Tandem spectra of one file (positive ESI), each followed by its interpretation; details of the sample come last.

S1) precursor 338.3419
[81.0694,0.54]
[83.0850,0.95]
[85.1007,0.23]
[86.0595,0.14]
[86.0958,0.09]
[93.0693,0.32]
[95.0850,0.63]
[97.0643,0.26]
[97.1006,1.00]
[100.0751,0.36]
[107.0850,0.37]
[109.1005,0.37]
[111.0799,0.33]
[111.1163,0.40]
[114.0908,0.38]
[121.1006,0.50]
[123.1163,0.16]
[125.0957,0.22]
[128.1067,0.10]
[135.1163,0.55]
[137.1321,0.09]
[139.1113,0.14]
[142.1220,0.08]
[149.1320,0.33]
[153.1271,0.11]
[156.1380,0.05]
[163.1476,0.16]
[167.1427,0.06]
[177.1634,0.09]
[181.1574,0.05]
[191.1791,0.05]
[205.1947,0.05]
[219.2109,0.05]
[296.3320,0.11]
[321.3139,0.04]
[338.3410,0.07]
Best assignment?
Ion formula C22H44NO+; adduct and structure open. Class: Fatty Acyls. Elutes at 16.9 min.
Peaks: 81.0694 C6H9+; 83.0850 C6H11+; 85.1007 C6H13+; 86.0595 C4H8NO+; 86.0958 C5H12N+; 93.0693 C7H9+; 95.0850 C7H11+; 97.0643 C6H9O+; 97.1006 C7H13+; 100.0751 C5H10NO+; 107.0850 C8H11+; 109.1005 C8H13+; 111.0799 C7H11O+; 111.1163 C8H15+; 114.0908 C6H12NO+; 121.1006 C9H13+; 123.1163 C9H15+; 125.0957 C8H13O+; 128.1067 C7H14NO+; 135.1163 C10H15+; 137.1321 C10H17+; 139.1113 C9H15O+ (loss of C13H29N); 142.1220 C8H16NO+ (loss of C14H28); 149.1320 C11H17+ (loss of C11H27NO); 153.1271 C10H17O+ (loss of C12H27N); 156.1380 C9H18NO+ (loss of C13H26); 163.1476 C12H19+ (loss of C10H25NO); 167.1427 C11H19O+ (loss of C11H25N); 177.1634 C13H21+ (loss of C9H23NO); 181.1574 C12H21O+ (loss of C10H23N); 321.3139 C22H41O+ (loss of NH3); 338.3410 precursor

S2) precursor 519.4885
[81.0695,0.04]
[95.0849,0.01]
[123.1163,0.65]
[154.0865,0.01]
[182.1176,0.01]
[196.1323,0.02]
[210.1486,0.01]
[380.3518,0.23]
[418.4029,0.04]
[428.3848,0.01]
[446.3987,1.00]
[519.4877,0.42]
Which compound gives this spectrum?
Tentative composition C33H63N2O2+. Elutes at 16.6 min.
Peaks: 123.1163 C9H15+; 380.3518 C24H46NO2+ (loss of C9H17N); 446.3987 C29H52NO2+ (loss of C4H11N); 519.4877 precursor

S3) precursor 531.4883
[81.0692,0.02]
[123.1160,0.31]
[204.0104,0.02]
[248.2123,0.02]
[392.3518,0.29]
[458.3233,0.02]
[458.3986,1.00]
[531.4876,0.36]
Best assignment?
C34H63N2O2+ fits the precursor and fragments; [M+H]+ of C34H62N2O2. Structure not assigned. Elutes at 16.9 min.
Peaks: 123.1160 C9H15+; 392.3518 C25H46NO2+ (loss of C9H17N); 458.3986 C30H52NO2+ (loss of C4H11N); 531.4876 precursor

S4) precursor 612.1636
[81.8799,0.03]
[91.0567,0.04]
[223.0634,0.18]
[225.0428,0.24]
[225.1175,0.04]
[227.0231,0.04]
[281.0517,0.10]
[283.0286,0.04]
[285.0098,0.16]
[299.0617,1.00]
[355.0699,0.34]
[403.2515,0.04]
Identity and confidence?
No annotation. Elutes at 16.3 min.

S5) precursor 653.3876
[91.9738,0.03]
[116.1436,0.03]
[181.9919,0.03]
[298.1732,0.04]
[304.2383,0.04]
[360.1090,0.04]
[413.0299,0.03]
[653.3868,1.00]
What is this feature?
Not annotated. Elutes at 16.8 min.

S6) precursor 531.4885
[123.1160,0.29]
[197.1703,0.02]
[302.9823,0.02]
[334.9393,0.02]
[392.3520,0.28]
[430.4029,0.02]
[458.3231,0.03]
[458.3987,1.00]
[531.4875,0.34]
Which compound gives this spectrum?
Formula C34H62N2O2 ([M+H]+), rings plus double bonds: 5. No structure assigned. Elutes at 16.7 min.
Peaks: 123.1160 C9H15+; 392.3520 C25H46NO2+ (loss of C9H17N); 458.3987 C30H52NO2+ (loss of C4H11N); 531.4875 precursor

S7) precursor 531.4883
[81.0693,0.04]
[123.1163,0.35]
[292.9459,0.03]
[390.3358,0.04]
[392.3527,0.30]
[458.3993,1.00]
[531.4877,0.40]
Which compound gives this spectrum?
Unknown. Elutes at 16.8 min.

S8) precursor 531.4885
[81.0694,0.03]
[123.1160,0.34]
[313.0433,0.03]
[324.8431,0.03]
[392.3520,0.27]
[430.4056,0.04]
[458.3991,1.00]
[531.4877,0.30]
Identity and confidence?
Unassigned. Elutes at 16.6 min.

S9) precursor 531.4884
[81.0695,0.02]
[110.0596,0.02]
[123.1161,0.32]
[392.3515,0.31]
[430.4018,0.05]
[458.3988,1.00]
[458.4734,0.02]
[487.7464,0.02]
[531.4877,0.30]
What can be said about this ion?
Formula only (level 4): C34H62N2O2, [M+H]+. Elutes at 16.4 min.
Peaks: 123.1161 C9H15+; 392.3515 C25H46NO2+ (loss of C9H17N); 430.4018 C29H52NO+ (loss of C5H11NO); 458.3988 C30H52NO2+ (loss of C4H11N); 531.4877 precursor

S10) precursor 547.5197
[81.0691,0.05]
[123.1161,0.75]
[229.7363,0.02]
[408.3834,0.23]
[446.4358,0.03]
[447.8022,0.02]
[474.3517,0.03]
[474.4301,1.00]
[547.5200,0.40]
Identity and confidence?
Likely formula C35H66N2O2 ([M+H]+, ion C35H67N2O2+). Elutes at 16.4 min.
Peaks: 81.0691 C6H9+; 123.1161 C9H15+; 474.4301 C31H56NO2+ (loss of C4H11N); 547.5200 precursor
Candidates for C35H66N2O2 [M+H]+, with the chance of each: CCCCCCCCCCCCCCCCCCCCCCC1CC(=O)N(C2CC(C)(C)NC(C)(C)C2)C1=O (in silico): 18%; CCCCCCCCCCCCCCCCC(C)C(C)CC1C(=O)N(C2CC(C)(C)NC(C)(C)C2)C(=O)C1C: 5%; CCCCCCCCCCCCCCCCCCC(C)CC1C(=O)N(C2CC(C)(C)NC(C)(C)C2)C(=O)C1C: 4%; not listed: 73%

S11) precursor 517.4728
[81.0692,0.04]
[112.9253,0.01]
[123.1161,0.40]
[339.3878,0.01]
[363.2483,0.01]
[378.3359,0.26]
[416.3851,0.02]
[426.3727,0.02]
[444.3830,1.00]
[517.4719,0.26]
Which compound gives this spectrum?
Level 4: C33H60N2O2 | [M+H]+. Elutes at 16.5 min.
Peaks: 123.1161 C9H15+; 378.3359 C24H44NO2+ (loss of C9H17N); 444.3830 C29H50NO2+ (loss of C4H11N); 517.4719 precursor

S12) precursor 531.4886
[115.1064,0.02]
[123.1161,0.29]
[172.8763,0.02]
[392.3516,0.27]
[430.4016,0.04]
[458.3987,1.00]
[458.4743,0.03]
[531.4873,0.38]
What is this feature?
Ion C34H63N2O2+; neutral C34H62N2O2, RDBE 5; structure open. Elutes at 16.8 min.
Peaks: 123.1161 C9H15+; 392.3516 C25H46NO2+ (loss of C9H17N); 458.3987 C30H52NO2+ (loss of C4H11N); 531.4873 precursor

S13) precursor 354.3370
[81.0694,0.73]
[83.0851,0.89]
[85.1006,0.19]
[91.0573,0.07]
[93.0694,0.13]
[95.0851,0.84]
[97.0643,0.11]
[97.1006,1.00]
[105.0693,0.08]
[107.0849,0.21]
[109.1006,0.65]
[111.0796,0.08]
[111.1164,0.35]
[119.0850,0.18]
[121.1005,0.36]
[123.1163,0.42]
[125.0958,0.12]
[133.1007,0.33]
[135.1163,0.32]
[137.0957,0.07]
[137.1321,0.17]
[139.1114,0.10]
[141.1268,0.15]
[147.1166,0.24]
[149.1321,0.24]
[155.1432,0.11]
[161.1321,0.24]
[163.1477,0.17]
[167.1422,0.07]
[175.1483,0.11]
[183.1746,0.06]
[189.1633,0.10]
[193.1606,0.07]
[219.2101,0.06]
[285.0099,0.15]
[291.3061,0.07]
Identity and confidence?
Ion formula C22H44NO2+; adduct and structure open. Elutes at 16.3 min.
Peaks: 81.0694 C6H9+; 83.0851 C6H11+; 85.1006 C6H13+; 93.0694 C7H9+; 95.0851 C7H11+; 97.0643 C6H9O+; 97.1006 C7H13+; 105.0693 C8H9+; 107.0849 C8H11+; 109.1006 C8H13+; 111.0796 C7H11O+; 111.1164 C8H15+; 119.0850 C9H11+; 121.1005 C9H13+; 123.1163 C9H15+; 125.0958 C8H13O+; 133.1007 C10H13+; 135.1163 C10H15+; 137.0957 C9H13O+; 137.1321 C10H17+; 139.1114 C9H15O+; 141.1268 C9H17O+; 147.1166 C11H15+; 149.1321 C11H17+; 155.1432 C10H19O+ (loss of C12H25NO); 161.1321 C12H17+ (loss of C10H27NO2); 163.1477 C12H19+ (loss of C10H25NO2); 167.1422 C11H19O+ (loss of C11H25NO); 175.1483 C13H19+ (loss of C9H25NO2); 183.1746 C12H23O+ (loss of C10H21NO); 189.1633 C14H21+ (loss of C8H23NO2)

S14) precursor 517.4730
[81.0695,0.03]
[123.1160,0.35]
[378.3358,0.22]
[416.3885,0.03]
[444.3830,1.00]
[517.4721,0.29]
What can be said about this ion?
Level 4: C33H60N2O2 | [M+H]+. Elutes at 16.4 min.
Peaks: 123.1160 C9H15+; 378.3358 C24H44NO2+ (loss of C9H17N); 444.3830 C29H50NO2+ (loss of C4H11N); 517.4721 precursor

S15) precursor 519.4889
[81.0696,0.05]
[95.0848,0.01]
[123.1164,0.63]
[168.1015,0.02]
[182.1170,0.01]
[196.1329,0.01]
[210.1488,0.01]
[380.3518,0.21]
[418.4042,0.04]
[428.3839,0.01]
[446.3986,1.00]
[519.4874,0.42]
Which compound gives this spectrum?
Tentative composition C33H63N2O2+. Elutes at 16.8 min.
Peaks: 81.0696 C6H9+; 123.1164 C9H15+; 380.3518 C24H46NO2+ (loss of C9H17N); 446.3986 C29H52NO2+ (loss of C4H11N); 519.4874 precursor

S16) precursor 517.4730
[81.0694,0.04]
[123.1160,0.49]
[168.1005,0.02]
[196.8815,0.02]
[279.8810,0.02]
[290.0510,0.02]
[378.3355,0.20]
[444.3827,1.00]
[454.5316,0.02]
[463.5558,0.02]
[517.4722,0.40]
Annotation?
Level 4: C33H60N2O2 | [M+H]+. Elutes at 16.3 min.
Peaks: 123.1160 C9H15+; 378.3355 C24H44NO2+ (loss of C9H17N); 444.3827 C29H50NO2+ (loss of C4H11N); 517.4722 precursor

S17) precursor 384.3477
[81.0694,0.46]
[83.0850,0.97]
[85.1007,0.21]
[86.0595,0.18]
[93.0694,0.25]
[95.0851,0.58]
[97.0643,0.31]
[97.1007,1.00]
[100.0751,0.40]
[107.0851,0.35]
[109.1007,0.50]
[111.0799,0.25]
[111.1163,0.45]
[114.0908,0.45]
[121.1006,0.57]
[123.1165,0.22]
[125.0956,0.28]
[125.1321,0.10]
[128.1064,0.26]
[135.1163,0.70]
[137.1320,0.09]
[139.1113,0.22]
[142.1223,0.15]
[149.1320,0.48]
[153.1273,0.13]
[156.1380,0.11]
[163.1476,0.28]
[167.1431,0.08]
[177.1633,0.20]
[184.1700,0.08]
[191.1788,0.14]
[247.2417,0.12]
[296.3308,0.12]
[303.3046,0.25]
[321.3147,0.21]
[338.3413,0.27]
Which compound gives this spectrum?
Likely formula C23H45NO3 ([M+H]+, ion C23H46NO3+). Class: Fatty Acyls. Elutes at 16.9 min.
Peaks: 81.0694 C6H9+; 83.0850 C6H11+; 85.1007 C6H13+; 86.0595 C4H8NO+; 93.0694 C7H9+; 95.0851 C7H11+; 97.0643 C6H9O+; 97.1007 C7H13+; 100.0751 C5H10NO+; 107.0851 C8H11+; 109.1007 C8H13+; 111.0799 C7H11O+; 111.1163 C8H15+; 114.0908 C6H12NO+; 121.1006 C9H13+; 123.1165 C9H15+; 125.0956 C8H13O+; 125.1321 C9H17+; 128.1064 C7H14NO+; 135.1163 C10H15+; 137.1320 C10H17+; 139.1113 C9H15O+; 142.1223 C8H16NO+; 149.1320 C11H17+; 153.1273 C10H17O+; 156.1380 C9H18NO+; 163.1476 C12H19+; 167.1431 C11H19O+; 177.1633 C13H21+; 191.1788 C14H23+ (loss of C9H23NO3); 296.3308 C20H42N+ (loss of C3H4O3); 321.3147 C22H41O+ (loss of CH5NO2); 338.3413 C22H44NO+ (loss of CH2O2)
Candidates for C23H45NO3 [M+H]+, with the chance of each: 23-amino-23-oxotricosanoic acid, NC(=O)CCCCCCCCCCCCCCCCCCCCCC(=O)O: 13%; not listed: 87%

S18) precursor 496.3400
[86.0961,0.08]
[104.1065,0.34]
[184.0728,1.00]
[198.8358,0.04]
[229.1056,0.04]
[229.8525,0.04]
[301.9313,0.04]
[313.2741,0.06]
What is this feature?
Fragments are those of a lysophosphatidylcholine. Mass fits LPC 16:0, C24H50NO7P, as [M+H]+. Elutes at 16.3 min.
Peaks: 86.0961 C5H12N+; 104.1065 C5H14NO+; 184.0728 C5H15NO4P+

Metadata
Organism: Sorghum bicolor
Acquired on: Orbitrap Fusion
Method: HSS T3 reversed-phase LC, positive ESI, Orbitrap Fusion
Strain: accession PI29
Material: root
Data set: Sorghum Root Metabolomics
Accession: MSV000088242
